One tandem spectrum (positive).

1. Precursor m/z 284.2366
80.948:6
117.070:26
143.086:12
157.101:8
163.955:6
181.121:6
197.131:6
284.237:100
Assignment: The ion is C20H30N+. Confidence 0.98. Elutes at 5.1 min.
Peak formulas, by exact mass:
  117.070: C9H9+
  143.086: C11H11+
  157.101: C12H13+
  197.131: C15H17+
  284.237: C20H30N+ precursor

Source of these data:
Instrument: Q Exactive
Run type: standard
Extract: methanol-water (1:1)
Method: C18 positive mode Q Exactive
Material: six sulfa drug standard mix
Title: ONR Primary - Human-Plasma
Accession: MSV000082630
